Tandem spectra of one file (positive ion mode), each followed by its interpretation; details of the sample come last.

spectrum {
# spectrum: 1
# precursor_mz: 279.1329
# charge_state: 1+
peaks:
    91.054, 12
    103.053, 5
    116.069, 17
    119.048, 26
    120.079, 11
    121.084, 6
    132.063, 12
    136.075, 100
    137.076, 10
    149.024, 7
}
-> [M+H]+ of C14H18N2O4: tyrosyl-proline, NC(Cc1ccc(O)cc1)C(=O)N1CCCC1C(=O)O, or an isomer much like it. Estimated probability 0.91. Retention time: 39 s.
Peak assignments: m/z 91.054 C7H7+ | m/z 103.053 C8H7+ | m/z 116.069 C5H10NO2+ | m/z 119.048 C8H7O+ | m/z 120.079 C8H10N+ | m/z 136.075 C8H10NO+ | m/z 149.024 C8H5O3+
Chance of each structure for C14H18N2O4 [M+H]+: tyrosyl-proline, NC(Cc1ccc(O)cc1)C(=O)N1CCCC1C(=O)O: 91% | other: 9%

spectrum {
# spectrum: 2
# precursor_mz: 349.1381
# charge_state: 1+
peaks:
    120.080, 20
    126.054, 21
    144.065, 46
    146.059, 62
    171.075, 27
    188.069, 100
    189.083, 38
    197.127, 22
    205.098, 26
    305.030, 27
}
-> Composition C17H21N2O6+; not identified further. Another ion of the same compound would help confirm this. Estimated probability 0.94. Retention time: 58 s.
Peak assignments: m/z 120.080 C8H10N+ | m/z 126.054 C6H8NO2+ | m/z 144.065 C6H10NO3+ | m/z 146.059 C9H8NO+ | m/z 171.075 C7H11N2O3+ | m/z 188.069 C11H10NO2+ | m/z 197.127 C10H17N2O2+

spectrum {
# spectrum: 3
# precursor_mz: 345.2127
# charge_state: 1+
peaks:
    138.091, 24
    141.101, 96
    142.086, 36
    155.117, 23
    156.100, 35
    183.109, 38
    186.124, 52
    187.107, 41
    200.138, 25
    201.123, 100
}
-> Likely formula C15H28N4O5 ([M+H]+, ion C15H29N4O5+). Estimated probability 0.94. Retention time: 148 s.
Peak assignments: m/z 138.091 C8H12NO+ | m/z 141.101 C7H13N2O+ | m/z 142.086 C7H12NO2+ | m/z 155.117 C8H15N2O+ | m/z 156.100 C8H14NO2+ | m/z 183.109 C4H15N4O4+ | m/z 187.107 C8H15N2O3+ | m/z 200.138 C9H18N3O2+ | m/z 201.123 C9H17N2O3+

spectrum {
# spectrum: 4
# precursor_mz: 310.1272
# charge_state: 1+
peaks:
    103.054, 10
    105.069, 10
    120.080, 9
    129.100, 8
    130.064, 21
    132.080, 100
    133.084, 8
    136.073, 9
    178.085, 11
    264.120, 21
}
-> Likely formula C15H19NO6 ([M+H]+, ion C15H20NO6+). Likely class: Carboxylic acids and derivatives. Estimated probability 0.93. Retention time: 175 s.
Peak assignments: m/z 103.054 C8H7+ | m/z 105.069 C8H9+ | m/z 120.080 C8H10N+ | m/z 130.064 C9H8N+ | m/z 132.080 C9H10N+ | m/z 178.085 C10H12NO2+ | m/z 264.120 C14H18NO4+ (CH2O2 lost)

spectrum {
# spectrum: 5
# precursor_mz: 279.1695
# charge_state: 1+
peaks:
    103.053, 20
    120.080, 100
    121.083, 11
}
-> Composition C15H23N2O3+; not identified further. Estimated probability 1.00. Retention time: 180 s.
Peak assignments: m/z 103.053 C8H7+ | m/z 120.080 C8H10N+

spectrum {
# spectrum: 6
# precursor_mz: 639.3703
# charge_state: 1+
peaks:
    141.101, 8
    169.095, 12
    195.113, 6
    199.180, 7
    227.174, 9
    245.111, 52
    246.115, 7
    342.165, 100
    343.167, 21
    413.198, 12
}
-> Likely formula C30H50N6O9 ([M+H]+, ion C30H51N6O9+). Likely class: Polypeptides. Estimated probability 0.93. Retention time: 201 s.
Peak assignments: m/z 141.101 C7H13N2O+ | m/z 169.095 C8H13N2O2+ | m/z 195.113 C10H15N2O2+ | m/z 199.180 C11H23N2O+ | m/z 227.174 C12H23N2O2+ | m/z 245.111 C10H17N2O5+ | m/z 342.165 C15H24N3O6+

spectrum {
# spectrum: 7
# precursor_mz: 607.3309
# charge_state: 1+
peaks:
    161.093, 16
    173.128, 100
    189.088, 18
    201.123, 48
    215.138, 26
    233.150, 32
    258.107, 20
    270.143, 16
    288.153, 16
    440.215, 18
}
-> Likely formula C25H46N6O11 ([M+H]+, ion C25H47N6O11+). Estimated probability 0.96. Retention time: 208 s.
Peak assignments: m/z 161.093 C9H11N3+• | m/z 173.128 C8H17N2O2+ | m/z 189.088 C8H9N6+ | m/z 201.123 C9H17N2O3+ | m/z 215.138 C10H19N2O3+ | m/z 258.107 C10H16N3O5+ | m/z 270.143 C12H20N3O4+ | m/z 440.215 C21H32N2O8+•

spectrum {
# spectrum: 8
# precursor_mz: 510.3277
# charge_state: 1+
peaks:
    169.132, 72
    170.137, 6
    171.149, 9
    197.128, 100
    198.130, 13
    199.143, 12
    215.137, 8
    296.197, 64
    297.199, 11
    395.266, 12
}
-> Likely formula C25H43N5O6 ([M+H]+, ion C25H44N5O6+). Estimated probability 1.00. Retention time: 215 s.
Peak assignments: m/z 169.132 C9H17N2O+ | m/z 171.149 C9H19N2O+ | m/z 197.128 C10H17N2O2+ | m/z 199.143 C10H19N2O2+ | m/z 215.137 C10H19N2O3+
Chance of each structure for C25H43N5O6 [M+H]+: CC(C)C(NC(=O)C1CCCN1)C(=O)NC(C(=O)NC(C(=O)N1CCCC1C(=O)O)C(C)C)C(C)C (in silico): 16% | CC(C)C(N)C(=O)NC(C(=O)N1CCCC1C(=O)NC(C(=O)N1CCCC1C(=O)O)C(C)C)C(C)C: 8% | CC(C)C(N)C(=O)NC(C(=O)NC(C(=O)N1CCCC1C(=O)N1CCCC1C(=O)O)C(C)C)C(C)C: 7% | other: 69%

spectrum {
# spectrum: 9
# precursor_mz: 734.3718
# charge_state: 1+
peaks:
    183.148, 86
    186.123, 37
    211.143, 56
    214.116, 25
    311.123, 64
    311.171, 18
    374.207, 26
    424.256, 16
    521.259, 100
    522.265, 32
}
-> Likely formula C34H51N7O11 ([M+H]+, ion C34H52N7O11+). Estimated probability 0.95. Retention time: 217 s.
Peak assignments: m/z 183.148 C10H19N2O+ | m/z 186.123 C8H16N3O2+ | m/z 211.143 C11H19N2O2+ | m/z 311.171 C14H23N4O4+ | m/z 424.256 C25H34N3O3+

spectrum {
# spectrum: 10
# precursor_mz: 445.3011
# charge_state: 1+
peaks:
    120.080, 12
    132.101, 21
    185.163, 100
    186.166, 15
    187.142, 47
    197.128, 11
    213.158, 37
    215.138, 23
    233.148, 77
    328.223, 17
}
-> Likely formula C21H40N4O6 ([M+H]+, ion C21H41N4O6+). Estimated probability 0.96. Retention time: 234 s.
Peak assignments: m/z 120.080 C8H10N+ | m/z 132.101 C6H14NO2+ | m/z 185.163 C10H21N2O+ | m/z 187.142 C9H19N2O2+ | m/z 197.128 C10H17N2O2+ | m/z 213.158 C11H21N2O2+ | m/z 215.138 C10H19N2O3+ | m/z 233.148 C10H21N2O4+

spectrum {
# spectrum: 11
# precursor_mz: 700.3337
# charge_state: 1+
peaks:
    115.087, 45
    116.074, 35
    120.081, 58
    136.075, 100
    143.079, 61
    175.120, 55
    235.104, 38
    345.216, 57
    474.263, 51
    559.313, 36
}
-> Formula only (level 4): C36H42FN9O5, [M+H]+. Retention time: 260 s.
Peak assignments: m/z 115.087 C5H11N2O+

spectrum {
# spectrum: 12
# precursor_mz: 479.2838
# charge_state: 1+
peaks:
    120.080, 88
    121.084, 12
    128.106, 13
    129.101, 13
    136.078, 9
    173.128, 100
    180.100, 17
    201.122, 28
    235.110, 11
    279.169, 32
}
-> Likely formula C24H38N4O6 ([M+H]+, ion C24H39N4O6+). Likely class: Polypeptides. Estimated probability 0.93. Retention time: 261 s.
Peak assignments: m/z 120.080 C8H10N+ | m/z 128.106 C7H14NO+ | m/z 129.101 C6H13N2O+ | m/z 173.128 C8H17N2O2+ | m/z 180.100 C10H14NO2+ | m/z 201.122 C9H17N2O3+ | m/z 235.110 C17H15O+ | m/z 279.169 C15H23N2O3+

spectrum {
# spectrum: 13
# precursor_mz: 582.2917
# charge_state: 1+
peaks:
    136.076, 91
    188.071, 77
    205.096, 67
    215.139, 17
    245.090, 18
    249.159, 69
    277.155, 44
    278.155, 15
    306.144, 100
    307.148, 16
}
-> Likely formula C30H39N5O7 ([M+H]+, ion C30H40N5O7+). Estimated probability 0.98. Retention time: 276 s.
Peak assignments: m/z 136.076 C8H10NO+ | m/z 188.071 C11H10NO2+ | m/z 205.096 C11H13N2O2+ | m/z 215.139 C13H17N3+• | m/z 245.090 C13H13N2O3+ | m/z 249.159 C14H21N2O2+ | m/z 277.155 C15H21N2O3+ | m/z 306.144 C15H20N3O4+
Chance of each structure for C30H39N5O7 [M+H]+: CCC(C)C(NC(=O)C(N)Cc1ccc(O)cc1)C(=O)NC(C(=O)NC(Cc1c[nH]c2ccccc12)C(=O)O)C(C)O (in silico): 9% | CC(C)CC(NC(=O)C(N)Cc1ccc(O)cc1)C(=O)NC(C(=O)NC(Cc1c[nH]c2ccccc12)C(=O)O)C(C)O (in silico): 6% | other: 85%

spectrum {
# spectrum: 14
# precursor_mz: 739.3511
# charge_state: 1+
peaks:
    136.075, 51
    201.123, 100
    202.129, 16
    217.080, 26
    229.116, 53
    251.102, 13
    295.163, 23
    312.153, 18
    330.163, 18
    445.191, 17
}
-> Likely formula C33H50N6O13 ([M+H]+, ion C33H51N6O13+). Estimated probability 0.94. Retention time: 284 s.
Peak assignments: m/z 136.075 C8H10NO+ | m/z 201.123 C9H17N2O3+ | m/z 217.080 C8H13N2O5+ | m/z 229.116 C10H17N2O4+ | m/z 312.153 C14H22N3O5+ | m/z 330.163 C14H24N3O6+

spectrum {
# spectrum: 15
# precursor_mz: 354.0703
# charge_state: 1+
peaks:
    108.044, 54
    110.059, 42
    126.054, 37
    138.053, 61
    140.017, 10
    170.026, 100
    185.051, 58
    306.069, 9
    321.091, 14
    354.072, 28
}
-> C15H13F2N3O3S, [M+H]+: 4'-O-Demethyl pantoprazole sulfide or an isomer (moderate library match). c1c(OC(F)F)ccc2nc(SCc3[nH]ccc(=O)c3OC)[nH]c12. Retention time: 285 s.
Peak assignments: m/z 108.044 C6H6NO+ | m/z 110.059 C6H8NO+ | m/z 138.053 C7H8NO2+ | m/z 140.017 C3H7FNO2S+ | m/z 170.026 C7H8NO2S+ | m/z 321.091 C15H13F2N3O3+• | m/z 354.072 C15H14F2N3O3S+ precursor

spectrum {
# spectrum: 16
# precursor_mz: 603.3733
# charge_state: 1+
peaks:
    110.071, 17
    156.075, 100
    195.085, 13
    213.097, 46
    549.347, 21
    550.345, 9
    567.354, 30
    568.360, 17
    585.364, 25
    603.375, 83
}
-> Likely formula C32H50N4O7 ([M+H]+, ion C32H51N4O7+). Likely class: Steroids and steroid derivatives. Estimated probability 0.95. Retention time: 339 s.
Peak assignments: m/z 110.071 C5H8N3+ | m/z 156.075 C6H10N3O2+ | m/z 195.085 C7H15O6+ | m/z 213.097 C8H13N4O3+ | m/z 549.347 C30H49N2O7+ (C2H2N2 lost) | m/z 550.345 C29H48N3O7+ (C3H3N lost) | m/z 567.354 C32H47N4O5+ (2 H2O lost) | m/z 568.360 C32H48N4O5+• | m/z 585.364 C32H49N4O6+ (H2O lost) | m/z 603.375 C32H51N4O7+ precursor
Chance of each structure for C32H50N4O7 [M+H]+: CC(CCC(=O)NCC(=O)NC(Cc1cnc[nH]1)C(=O)O)C1CCC2C3C(O)CC4CC(O)CCC4(C)C3CC(O)C12C (in silico): 13% | CC(CCC(=O)NCC(=O)NC(Cc1cnc[nH]1)C(=O)O)C1CCC2C3C(O)C(O)C4CC(O)CCC4(C)C3CCC12C (in silico): 8% | other: 79%

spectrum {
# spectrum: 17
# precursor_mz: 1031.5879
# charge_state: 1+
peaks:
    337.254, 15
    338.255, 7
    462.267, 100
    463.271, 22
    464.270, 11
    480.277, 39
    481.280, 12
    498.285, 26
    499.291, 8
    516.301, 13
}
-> Composition C52H91N2O14S2+; not identified further. Likely class: Steroids and steroid derivatives. Estimated probability 1.00. Retention time: 356 s.
Peak assignments: m/z 337.254 C21H37OS+
Chance of each structure for C26H45NO7S [2M+H]+: Taurocholic acid, CC(CCC(=O)NCCS(=O)(=O)O)C1CCC2C3C(O)CC4CC(O)CCC4(C)C3CC(O)C12C: 30% | CC1CC(O)CC2CC(O)C3C(CC(O)C4(C)C(C(C)CCC(=O)NCCS(=O)(=O)O)CCC34)C12: 3% | other: 67%

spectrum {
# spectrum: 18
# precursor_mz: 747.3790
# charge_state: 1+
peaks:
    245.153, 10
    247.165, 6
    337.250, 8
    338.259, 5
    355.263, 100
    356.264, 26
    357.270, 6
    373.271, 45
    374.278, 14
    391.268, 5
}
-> Likely formula C36H58O16 ([M+H]+, ion C36H59O16+). Estimated probability 0.91. Retention time: 360 s.
Peak assignments: m/z 245.153 C16H21O2+ | m/z 337.250 C24H33O+ | m/z 355.263 C24H35O2+ | m/z 373.271 C24H37O3+ | m/z 391.268 C20H39O7+
Chance of each structure for C36H58O16 [M+H]+: CC(CCC(=O)O)C1CCC2C3C(O)CC4CC(OC5OC(C(=O)O)C(OC6OC(CO)C(O)C(O)C6O)C(O)C5O)CCC4(C)C3CC(O)C12C (in silico): 10% | CC(CCC(=O)O)C1CCC2C3C(O)CC4CC(OC5OC(CO)C(OC6OC(C(=O)O)C(O)C(O)C6O)C(O)C5O)CCC4(C)C3CC(O)C12C (in silico): 4% | other: 86%

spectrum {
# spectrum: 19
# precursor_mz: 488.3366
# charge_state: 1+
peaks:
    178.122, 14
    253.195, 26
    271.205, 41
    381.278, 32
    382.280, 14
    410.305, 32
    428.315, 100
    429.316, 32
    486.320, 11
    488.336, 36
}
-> Likely formula C29H45NO5 ([M+H]+, ion C29H46NO5+). Estimated probability 0.92. Retention time: 361 s.
Peak assignments: m/z 178.122 C11H16NO+ | m/z 253.195 C19H25+ | m/z 271.205 C19H27O+ | m/z 381.278 C26H37O2+ | m/z 410.305 C27H40NO2+ (C2H6O3 lost) | m/z 428.315 C27H42NO3+ (C2H4O2 lost) | m/z 488.336 C29H46NO5+ precursor

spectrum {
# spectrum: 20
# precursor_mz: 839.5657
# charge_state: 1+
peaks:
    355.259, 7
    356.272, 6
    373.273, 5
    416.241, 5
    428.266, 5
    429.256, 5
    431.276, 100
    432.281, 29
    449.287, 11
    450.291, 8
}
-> Composition C48H80NaO10+; not identified further. Estimated probability 1.00. Retention time: 365 s.
Peak assignments: m/z 373.273 C24H37O3+

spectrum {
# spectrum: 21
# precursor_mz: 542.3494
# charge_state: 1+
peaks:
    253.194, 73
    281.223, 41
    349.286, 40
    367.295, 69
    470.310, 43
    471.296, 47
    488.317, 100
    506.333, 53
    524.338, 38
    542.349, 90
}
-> Likely formula C29H51NO6S ([M+H]+, ion C29H52NO6S+). Estimated probability 0.90. Retention time: 376 s.
Peak assignments: m/z 253.194 C19H25+ | m/z 281.223 C21H29+ | m/z 349.286 C26H37+ | m/z 471.296 C25H45NO5S+• | m/z 488.317 C29H46NO3S+ (3 H2O lost) | m/z 524.338 C29H50NO5S+ (H2O lost) | m/z 542.349 C29H52NO6S+ precursor

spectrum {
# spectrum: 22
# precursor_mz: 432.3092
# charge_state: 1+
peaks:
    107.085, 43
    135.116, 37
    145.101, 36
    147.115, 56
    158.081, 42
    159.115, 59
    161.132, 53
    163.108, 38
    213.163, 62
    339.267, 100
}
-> Composition C26H42NO4+; not identified further. Likely class: Steroids and steroid derivatives. Estimated probability 1.00. Retention time: 376 s.
Peak assignments: m/z 107.085 C8H11+ | m/z 135.116 C10H15+ | m/z 145.101 C11H13+ | m/z 147.115 C11H15+ | m/z 158.081 C7H12NO3+ | m/z 159.115 C12H15+ | m/z 161.132 C12H17+ | m/z 213.163 C16H21+ | m/z 339.267 C24H35O+ (C2H7NO3 lost)

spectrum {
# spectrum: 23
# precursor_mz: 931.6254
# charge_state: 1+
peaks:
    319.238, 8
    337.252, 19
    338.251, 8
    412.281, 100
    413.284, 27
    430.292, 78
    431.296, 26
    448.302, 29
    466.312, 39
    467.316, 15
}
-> Composition C52H87N2O12+; not identified further. Likely class: Steroids and steroid derivatives. Estimated probability 1.00. Retention time: 385 s.
Peak assignments: m/z 319.238 C19H31N2O2+ | m/z 337.252 C24H33O+ | m/z 338.251 C16H36NO6+ | m/z 412.281 C26H38NO3+ | m/z 430.292 C26H40NO4+ | m/z 448.302 C26H42NO5+ | m/z 466.312 C26H44NO6+
Chance of each structure for C26H43NO6 [2M+H]+: glycocholic acid, CC(CCC(=O)NCC(=O)O)C1CCC2C3C(O)CC4CC(O)CCC4(C)C3CC(O)C12C: 30% | other: 70%

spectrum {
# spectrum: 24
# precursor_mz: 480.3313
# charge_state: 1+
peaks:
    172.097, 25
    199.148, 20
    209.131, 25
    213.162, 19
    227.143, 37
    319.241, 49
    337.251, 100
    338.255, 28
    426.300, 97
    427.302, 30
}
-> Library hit: Ala-CA; C27H45NO6; [M+H]+; CC(NC(=O)CCC(C)C1CCC2C3C(O)CC4CC(O)CCC4(C)C3CC(O)C12C)C(=O)O. No standard was run, so an isomer is possible. Retention time: 395 s.
Peak assignments: m/z 172.097 C8H14NO3+ from *C(C)CCC(=O)NC(C)C(=O)O | m/z 199.148 C15H19+ | m/z 209.131 C16H17+ | m/z 213.162 C16H21+ | m/z 227.143 C16H19O+ | m/z 319.241 C24H31+ | m/z 337.251 C24H33O+ | m/z 426.300 C27H40NO3+ (3 H2O lost)

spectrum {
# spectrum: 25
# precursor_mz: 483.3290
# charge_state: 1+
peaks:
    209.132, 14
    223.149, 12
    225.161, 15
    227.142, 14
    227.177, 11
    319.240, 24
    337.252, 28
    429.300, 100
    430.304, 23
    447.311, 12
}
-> Likely formula C27H46O7 ([M+H]+, ion C27H47O7+). Estimated probability 0.95. Retention time: 406 s.
Peak assignments: m/z 209.132 C16H17+ | m/z 227.142 C16H19O+ | m/z 227.177 C17H23+ | m/z 319.240 C24H31+ | m/z 337.252 C24H33O+ | m/z 429.300 C27H41O4+ (3 H2O lost) | m/z 447.311 C27H43O5+ (2 H2O lost)
Chance of each structure for C27H46O7 [M+H]+: CC(CCC(=O)OCC(O)CO)C1CCC2C3C(O)CC4CC(O)CCC4(C)C3CC(O)C12C (in silico): 15% | CC(CCC(=O)OC(CO)CO)C1CCC2C3C(O)CC4CC(O)CCC4(C)C3CC(O)C12C (in silico): 5% | other: 80%

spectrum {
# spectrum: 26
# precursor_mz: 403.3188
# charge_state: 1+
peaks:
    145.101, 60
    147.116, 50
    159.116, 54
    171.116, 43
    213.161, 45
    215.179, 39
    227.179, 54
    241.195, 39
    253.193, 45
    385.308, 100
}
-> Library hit: CC(CCC(O)CCO)C1CCC2C3C(O)CC4CC(O)CCC4(C)C3CC(O)C12C; C26H46O5; [M+H-2H2O]+. Regioisomers cannot be ruled out by MS2. Retention time: 412 s.
Peak assignments: m/z 145.101 C11H13+ | m/z 147.116 C11H15+ | m/z 159.116 C12H15+ | m/z 171.116 C13H15+ | m/z 213.161 C16H21+ | m/z 215.179 C16H23+ | m/z 227.179 C17H23+ | m/z 241.195 C18H25+ | m/z 385.308 C26H41O2+ (H2O lost)

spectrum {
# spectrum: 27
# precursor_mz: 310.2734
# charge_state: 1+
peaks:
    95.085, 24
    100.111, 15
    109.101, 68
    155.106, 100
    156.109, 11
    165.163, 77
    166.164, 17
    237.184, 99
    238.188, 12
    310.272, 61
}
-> Level 2: dicyclomine | C19H35NO2 | [M+H]+ | CCN(CC)CCOC(=O)C1(C2CCCCC2)CCCCC1 Stereochemistry is not determined. Retention time: 417 s.
Peak assignments: m/z 95.085 C7H11+ | m/z 100.111 C6H14N+ from *CCN(CC)CC | m/z 109.101 C8H13+ | m/z 155.106 C9H15O2+ | m/z 165.163 C12H21+ from *C1(C2CCCCC2)CCCCC1 | m/z 237.184 C15H25O2+ from *CCOC(=O)C1(C2CCCCC2)CCCCC1 | m/z 310.272 C19H36NO2+ precursor

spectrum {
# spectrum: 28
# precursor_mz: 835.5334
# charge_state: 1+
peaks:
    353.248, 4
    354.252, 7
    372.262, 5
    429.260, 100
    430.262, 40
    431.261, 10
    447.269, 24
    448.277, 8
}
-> Composition C48H76NaO10+; not identified further. Estimated probability 0.97. Retention time: 419 s.

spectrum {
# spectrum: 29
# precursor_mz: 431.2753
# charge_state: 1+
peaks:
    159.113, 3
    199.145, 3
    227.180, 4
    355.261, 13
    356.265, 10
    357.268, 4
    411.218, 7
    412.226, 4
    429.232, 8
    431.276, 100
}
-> Composition C24H40NaO5+; not identified further. Estimated probability 0.97. Retention time: 431 s.
Peak assignments: m/z 356.265 C22H37NaO2+• | m/z 431.276 C24H40NaO5+ precursor

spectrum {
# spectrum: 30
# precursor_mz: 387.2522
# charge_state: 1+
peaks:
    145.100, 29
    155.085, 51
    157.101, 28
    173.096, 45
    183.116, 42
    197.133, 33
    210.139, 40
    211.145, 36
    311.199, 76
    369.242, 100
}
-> Composition C24H35O4+; not identified further. Estimated probability 1.00. Retention time: 439 s.
Peak assignments: m/z 145.100 C11H13+ | m/z 155.085 C12H11+ | m/z 157.101 C12H13+ | m/z 183.116 C14H15+ | m/z 197.133 C15H17+ | m/z 210.139 C16H18+• | m/z 311.199 C21H27O2+ (C3H8O2 lost) | m/z 369.242 C24H33O3+ (H2O lost)
Chance of each structure: 12alpha-hydroxy-3-oxochola-4,6-dien-24-oate, CC(CCC(=O)O)C1CCC2C3C=CC4=CC(=O)CCC4(C)C3CC(O)C12C as [M+H]+: 30% | 7alpha,12alpha-dihydroxy-3-oxochol-4-en-24-oate, CC(CCC(=O)O)C1CCC2C3C(O)CC4=CC(=O)CCC4(C)C3CC(O)C12C as [M+H-H2O]+: 5% | other: 65%

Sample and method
Listed for the study as a whole: Homo sapiens, Rattus norvegicus
Instrument: maXis
Preparation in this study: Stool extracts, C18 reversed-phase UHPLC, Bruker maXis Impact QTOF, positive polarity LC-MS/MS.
Material: stool
Method: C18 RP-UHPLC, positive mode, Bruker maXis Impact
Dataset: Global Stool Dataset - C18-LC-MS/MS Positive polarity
